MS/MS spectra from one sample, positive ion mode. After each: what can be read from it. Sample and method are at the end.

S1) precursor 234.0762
132.0439; 4 C8H6NO+
131.0489; 45 C9H7O+
106.0648; 100 C7H8N+
103.0539; 30 C8H7+
79.0539; 6 C6H7+
Result: Ion C12H12NO4+, likely [M+H]+ of C12H11NO4; structure open. Retention time: 252 s.

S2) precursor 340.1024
272.9703; 4
269.9815; 2
225.9933; 3
201.1641; 4
178.0498; 100 C9H8NO3+
175.1483; 5
161.1327; 4
159.1164; 3
147.1164; 2
145.1005; 3
137.0955; 3
133.1007; 3
119.0851; 2
105.0697; 2
97.0282; 3
88.0752; 26 C4H10NO+
85.0280; 9 C4H5O2+
69.0331; 3
60.0441; 31 C2H6NO+
Result: Ion C15H18NO8+, likely [M+H]+ of C15H17NO8; structure open. Retention time: 244 s.

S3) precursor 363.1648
341.9274; 6
127.0395; 100 C6H7O3+
109.0289; 50 C6H5O2+
103.0393; 57 C4H7O3+
99.0445; 65 C5H7O2+
97.0286; 7 C5H5O2+
85.0287; 100 C4H5O2+
81.0337; 46 C5H5O+
71.0496; 8 C4H7O+
69.0337; 25 C4H5O+
Result: Ion formula C16H27O9+; adduct and structure open. Retention time: 255 s.

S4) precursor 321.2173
314.0360; 3
248.8546; 4
166.0864; 12 C9H12NO2+
146.0599; 27 C9H8NO+
131.0496; 3
120.0805; 50 C8H10N+
69.0696; 12 C5H9+
60.0805; 100 C3H10N+
Result: Tentative composition C18H29N2O3+. Retention time: 281 s.

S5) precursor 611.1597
449.1072; 20 C21H21O11+
431.0969; 26 C21H19O10+
413.0865; 25 C21H17O9+
395.0757; 8
388.1758; 3
383.0764; 12 C20H15O8+
367.0818; 3
359.0741; 6 C18H15O8+
353.0648; 24 C19H13O7+
339.0891; 3
329.0650; 100 C17H13O7+
327.0502; 3
323.0540; 3
311.0552; 18 C17H11O6+
299.0545; 22 C16H11O6+
287.0550; 26 C15H11O6+
141.9056; 2
102.0537; 2
97.0412; 2
97.0283; 4 C5H5O2+
86.9315; 3
85.0282; 9 C4H5O2+
Result: Ion formula C27H31O16+; adduct and structure open. Class: Flavonoids. Retention time: 244 s.

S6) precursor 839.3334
645.2555; 25
492.1784; 12 C31H26NO5+
480.1765; 100 C25H26N3O7+
462.1649; 12 C25H24N3O6+
450.1662; 36
383.1241; 11
365.1139; 12
357.1449; 63 C19H21N2O5+
339.1337; 21 C19H19N2O4+
329.1129; 17 C17H17N2O5+
313.1556; 13 C21H19N3+•
289.1187; 14 C15H17N2O4+
285.0872; 23 C15H13N2O4+
243.1126; 20 C14H15N2O2+
242.1176; 13 C15H16NO2+
217.1335; 56 C13H17N2O+
216.1386; 16 C14H18NO+
166.0862; 82 C9H12NO2+
162.0546; 15 C9H8NO2+
138.0910; 36 C8H12NO+
136.0755; 17 C8H10NO+
122.0596; 32 C7H8NO+
Result: Ion C41H51N4O15+, likely [M+H]+ of C41H50N4O15; structure open. Class: Tetrapyrroles and derivatives. Retention time: 258 s.
Possible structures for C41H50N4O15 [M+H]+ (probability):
- Ep-PxB-2, COC(=O)C1C(=O)c2c([nH]c(Cc3[nH]c(C=O)c(C)c3CCOC3OC(CO)C(O)C(O)C3O)c2C)C1c1[nH]c(C=C2NC(=O)C(C(O)CO)=C2C)c(C)c1CCC(=O)O (0.11)
- not listed (0.89)

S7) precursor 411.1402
307.1294; 9 C15H19N2O5+
289.1190; 4
191.0813; 100 C10H11N2O2+
175.0865; 15 C10H11N2O+
117.0543; 3
99.0437; 9 C5H7O2+
81.0331; 19 C5H5O+
71.0487; 5 C4H7O+
69.0331; 5 C4H5O+
Result: Ion C18H23N2O9+, likely [M+H]+ of C18H22N2O9; structure open. Class: Diazanaphthalenes. Retention time: 270 s.
Possible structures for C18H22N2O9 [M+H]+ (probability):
- Cc1cc2[nH]c(=O)c(=O)n(CC(O)C(O)C(O)COC(=O)CC(=O)O)c2cc1C (in silico) (0.19)
- not listed (0.81)

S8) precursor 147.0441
119.0489; 29 C8H7O+ (loss of CO)
91.0539; 100 C7H7+ (loss of C2O2)
69.9338; 2
65.0383; 17 C5H5+ (loss of C4H2O2)
64.9270; 8
Result: Ion formula C9H7O2+; adduct and structure open. May be an in-source fragment. Retention time: 231 s.

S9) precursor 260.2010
204.1376; 6 C13H18NO+ (loss of C4H8)
201.1637; 100 C15H21+ (loss of C2H5NO)
186.1400; 8
173.1330; 13 C13H17+ (loss of C4H9NO)
170.0400; 5
159.1166; 83 C12H15+
145.1010; 42 C11H13+
131.0853; 15 C10H11+
121.0643; 8 C8H9O+
119.0853; 13 C9H11+
109.1007; 6 C8H13+
107.0852; 13 C8H11+
105.0697; 12 C8H9+
102.1062; 5
98.0597; 73 C5H8NO+
95.0851; 16 C7H11+
93.0693; 7 C7H9+
81.0695; 17 C6H9+
Result: Ion formula C17H26NO+; adduct and structure open. Retention time: 266 s.

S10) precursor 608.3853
279.2505; 4
263.7527; 3
177.1130; 5
133.0866; 44 C6H13O3+ (piece *CCOCCOCCO)
89.0599; 100 C4H9O2+ (piece *CCOCCO)
87.0443; 17 C4H7O2+
Result: Best structure, with high confidence: HO-PEG13-OH, OCCOCCOCCOCCOCCOCCOCCOCCOCCOCCOCCOCCOCCO (C26H54O14, [M+NH4]+). Class: Organooxygen compounds. Retention time: 290 s.
Possible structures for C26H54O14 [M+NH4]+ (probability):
- HO-PEG13-OH, OCCOCCOCCOCCOCCOCCOCCOCCOCCOCCOCCOCCOCCO (0.97)
- not listed (0.03)

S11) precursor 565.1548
403.1033; 61
385.1440; 4
385.0924; 56 C20H17O8+
367.0814; 100 C20H15O7+
343.0813; 19 C18H15O7+
337.0705; 25 C19H13O6+
313.0713; 50 C17H13O6+
295.0623; 2
283.0607; 11
271.0625; 2
Result: Ion C26H29O14+, likely [M+H]+ of C26H28O14; structure open. Class: Flavonoids. Retention time: 266 s.

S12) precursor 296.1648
251.1067; 8 C17H15O2+ (loss of C2H7N)
219.0806; 16 C16H11O+ (loss of C3H11NO)
191.0855; 12 C15H11+
58.0651; 100 C3H8N+
Result: Ion C19H22NO2+, likely [M]+ of C19H22NO2; structure open. Class: Aporphines. Retention time: 294 s.
Possible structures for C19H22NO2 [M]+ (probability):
- COc1ccc2c(c1O)-c1cccc3c1C(C2)[N+](C)(C)CC3 (0.14)
- COc1cc2c3c(c1O)-c1ccccc1CC3[N+](C)(C)CC2 (in silico) (0.12)
- Annonamine, COc1c(O)cc2c3c1-c1ccccc1CC3[N+](C)(C)CC2 (0.08)
- not listed (0.66)

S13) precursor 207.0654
147.0440; 30 C9H7O2+ (loss of C2H4O2)
132.0199; 4
129.0332; 4 C9H5O+ (loss of C2H6O3)
119.0489; 53 C8H7O+ (loss of C3H4O3)
115.9637; 24
98.9615; 4
95.0849; 4
91.0540; 100 C7H7+
65.0383; 6 C5H5+
Result: Ion formula C11H11O4+; adduct and structure open. Class: Cinnamic acids and derivatives. Retention time: 261 s.

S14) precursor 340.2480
272.9698; 5
225.9942; 5
201.1649; 12
178.0511; 72
175.1495; 12
163.1121; 5 C11H15O+
161.1338; 10
159.1176; 10
145.1013; 7 C11H13+
137.0965; 8 C9H13O+
133.1020; 7
123.0815; 4
121.1018; 7 C9H13+
119.0859; 7 C9H11+
107.0858; 7 C8H11+
105.0699; 6 C8H9+
97.0648; 6 C6H9O+
95.0859; 5 C7H11+
93.0699; 7 C7H9+
88.0759; 82 C4H10NO+
85.0284; 6 C4H5O2+
60.0445; 100 C2H6NO+
Result: Ion formula C19H34NO4+; adduct and structure open. Retention time: 245 s.

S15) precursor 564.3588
133.0858; 39 C6H13O3+ (piece *CCOCCOCCO)
127.0386; 16 C6H7O3+
103.0385; 12 C4H7O3+
89.0594; 100 C4H9O2+ (piece *CCOCCO)
87.0439; 11 C4H7O2+
85.9885; 5
85.0281; 16 C4H5O2+
Result: Best structure, with high confidence: dodecaethylene glycol, OCCOCCOCCOCCOCCOCCOCCOCCOCCOCCOCCOCCO (C24H50O13, [M+NH4]+). Class: Organooxygen compounds. Retention time: 281 s.
Possible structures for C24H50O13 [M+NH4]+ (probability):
- dodecaethylene glycol, OCCOCCOCCOCCOCCOCCOCCOCCOCCOCCOCCOCCO (0.92)
- not listed (0.08)

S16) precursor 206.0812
146.0600; 10 C9H8NO+ (loss of C2H4O2)
120.0805; 100 C8H10N+ (loss of C3H2O3)
118.0650; 20 C8H8N+ (loss of C3H4O3)
103.0539; 25 C8H7+
93.0695; 4 C7H9+
91.0539; 4
90.9477; 4
87.0074; 2
55.9342; 4
Result: Ion formula C11H12NO3+; adduct and structure open. Retention time: 272 s.
Possible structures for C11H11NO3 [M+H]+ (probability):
- 3-(2,3-dihydroindol-1-yl)-3-oxopropanoic acid, O=C(O)CC(=O)N1CCc2ccccc21 (0.12)
- O=C(O)CC(=O)NC=Cc1ccccc1 (in silico) (0.03)
- not listed (0.85)

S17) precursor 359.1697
197.1169; 100 C11H17O3+
195.0652; 4 C10H11O4+
179.1065; 40 C11H15O2+
177.0543; 15 C10H9O3+
167.1066; 28 C10H15O2+
165.0542; 14 C9H9O3+
161.0957; 7 C11H13O+
153.0542; 7 C8H9O3+
151.1117; 15 C10H15O+
149.0962; 11 C10H13O+
139.0754; 4
137.0600; 3
133.1011; 19 C10H13+
133.0283; 11 C8H5O2+
121.1008; 8 C9H13+
119.0856; 7 C9H11+
107.0852; 49 C8H11+
105.0696; 5 C8H9+
93.0697; 6 C7H9+
85.0282; 13 C4H5O2+
69.0333; 4
Result: Ion C17H27O8+, likely [M+H]+ of C17H26O8; structure open. Retention time: 266 s.

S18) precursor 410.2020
347.9258; 3
316.1804; 3
208.0241; 3
195.1012; 4
187.0591; 4 C8H11O5+
177.0902; 7 C11H13O2+
163.0595; 5 C6H11O5+
145.0495; 21 C6H9O4+
137.0960; 3
127.0387; 92 C6H7O3+
109.0283; 18 C6H5O2+
103.0387; 67 C4H7O3+
99.0437; 31 C5H7O2+
97.0645; 3
97.0282; 23 C5H5O2+
93.0699; 3
85.0281; 100 C4H5O2+
81.0332; 8 C5H5O+
71.0491; 4 C4H7O+
69.0697; 4
69.0332; 12 C4H5O+
Result: Ion C17H32NO10+, likely [M+NH4]+ of C17H28O10; structure open. Retention time: 284 s.
Possible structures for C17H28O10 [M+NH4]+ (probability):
- C=C(C)CCOC1OC(COC(=O)CC(C)(O)CC(=O)O)C(O)C(O)C1O (in silico) (0.17)
- not listed (0.83)

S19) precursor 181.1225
163.1121; 9 C11H15O+ (loss of H2O)
145.1013; 5 C11H13+ (loss of 2 H2O)
125.0596; 21 C7H9O2+ (loss of C4H8)
121.1011; 8 C9H13+ (loss of C2H4O2)
116.9719; 6
111.9682; 9
107.0854; 11 C8H11+ (loss of C3H6O2)
105.0698; 7 C8H9+ (loss of C3H8O2)
98.9612; 9
97.0646; 44 C6H9O+ (loss of C5H8O)
95.0490; 24 C6H7O+ (loss of C5H10O)
93.0697; 10 C7H9+ (loss of C4H8O2)
91.0539; 7 C7H7+ (loss of C4H10O2)
83.0489; 100 C5H7O+ (loss of C6H10O)
81.0696; 6 C6H9+
81.0333; 12 C5H5O+
79.0540; 23 C6H7+
70.9416; 9
69.0696; 7 C5H9+
57.9347; 12
57.0698; 45 C4H9+
55.0541; 8 C4H7+
Result: Ion C11H17O2+, likely [M+H]+ of C11H16O2; structure open. Retention time: 275 s.

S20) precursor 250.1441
233.1181; 2
189.0910; 4
185.9276; 2
163.0389; 16 C9H7O3+ (loss of C5H13N)
149.0595; 7 C9H9O2+
147.0439; 4
137.0596; 37 C8H9O2+
135.0440; 3
119.0489; 6 C8H7O+
97.0645; 100 C6H9O+
91.0539; 7 C7H7+
79.0540; 11 C6H7+
69.0696; 7 C5H9+
55.0540; 2
55.0177; 3
Result: Ion formula C14H20NO3+; adduct and structure open. Retention time: 260 s.

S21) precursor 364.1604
350.1139; 4
202.1074; 100 C9H16NO4+
184.0972; 13 C9H14NO3+
166.0857; 4 C9H12NO2+
142.0860; 13 C7H12NO2+
124.0757; 12 C7H10NO+
116.0341; 12 C4H6NO3+
100.1118; 16 C6H14N+
98.0238; 4 C4H4NO2+
73.0282; 9 C3H5O2+
Result: Ion formula C15H26NO9+; adduct and structure open. Retention time: 232 s.

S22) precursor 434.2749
209.1539; 100 C13H21O2+
191.1431; 46 C13H19O+
163.1483; 14 C12H19+
153.0909; 15 C9H13O2+
151.1119; 12 C10H15O+
149.1333; 7
149.0960; 53 C10H13O+
125.0958; 55 C8H13O+
121.1013; 7 C9H13+
109.1010; 6 C8H13+
107.0863; 6 C8H11+
99.0805; 6 C6H11O+
97.1008; 8 C7H13+
95.0860; 7 C7H11+
83.0488; 5 C5H7O+
69.0332; 7 C4H5O+
Result: Ion C21H40NO8+, likely [M+NH4]+ of C21H36O8; structure open. Retention time: 236 s.

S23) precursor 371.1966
371.1976; 6 precursor
266.1175; 7 C17H16NO2+
238.1239; 7
208.0607; 19 C10H10NO4+
182.0813; 9 C9H12NO3+
165.0547; 12 C9H9O3+
162.0548; 100 C9H8NO2+
149.0961; 5 C10H13O+
147.0440; 5 C9H7O2+
136.0756; 40 C8H10NO+
135.0440; 17 C8H7O2+
134.0602; 7 C8H8NO+
131.0489; 13 C9H7O+
129.0545; 7 C6H9O3+
123.0438; 7 C7H7O2+
119.0490; 5 C8H7O+
111.0434; 7 C6H7O2+
107.0489; 7 C7H7O+
105.0696; 24 C8H9+
103.0539; 21 C8H7+
101.0594; 9 C5H9O2+
91.0537; 5 C7H7+
Result: Ion formula C21H27N2O4+; adduct and structure open. Retention time: 236 s.

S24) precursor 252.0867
192.0655; 2
132.0443; 3
131.0489; 22 C9H7O+
107.0488; 100 C7H7O+
106.0648; 45 C7H8N+
104.0339; 23 C3H6NO3+
103.0539; 6 C8H7+
79.0539; 32 C6H7+
Result: Ion C12H14NO5+, likely [M+H]+ of C12H13NO5; structure open. Class: Phenylpropanoic acids. Retention time: 251 s.
Possible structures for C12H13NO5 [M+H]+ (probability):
- O=C(O)CC(=O)NC(CC(=O)O)c1ccccc1 (in silico) (0.22)
- not listed (0.78)

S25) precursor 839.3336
682.8655; 10
645.2536; 16
480.1770; 100
462.1642; 17 C25H24N3O6+
450.1655; 27 C24H24N3O6+
357.1447; 93 C19H21N2O5+
357.1047; 11
347.1274; 11
339.1335; 30 C19H19N2O4+
329.1125; 21 C17H17N2O5+
311.1026; 13 C17H15N2O4+
294.9381; 10
289.1188; 12 C15H17N2O4+
285.0885; 24 C18H11N3O+•
243.1121; 14 C14H15N2O2+
217.1336; 55 C13H17N2O+
166.0860; 69 C9H12NO2+
162.0550; 17 C9H8NO2+
138.0905; 20 C8H12NO+
136.0754; 13 C8H10NO+
122.0597; 49 C7H8NO+
94.0650; 11 C6H8N+
Result: Ion C41H51N4O15+, likely [M+H]+ of C41H50N4O15; structure open. Class: Tetrapyrroles and derivatives. Retention time: 286 s.
Possible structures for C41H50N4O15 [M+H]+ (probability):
- Ep-PxB-2, COC(=O)C1C(=O)c2c([nH]c(Cc3[nH]c(C=O)c(C)c3CCOC3OC(CO)C(O)C(O)C3O)c2C)C1c1[nH]c(C=C2NC(=O)C(C(O)CO)=C2C)c(C)c1CCC(=O)O (0.11)
- not listed (0.89)

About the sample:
Organism or sample type: Piper
Instrument: Orbitrap ID-X
Preparation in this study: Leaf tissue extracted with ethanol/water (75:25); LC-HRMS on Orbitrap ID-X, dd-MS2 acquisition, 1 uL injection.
Run details: method: LC-HRMS Orbitrap ID-X, dd-MS2, 1 uL injection; extract: ethanol/water 75:25; material: leaf
Study: Piper Plants LC-HRMS Screening
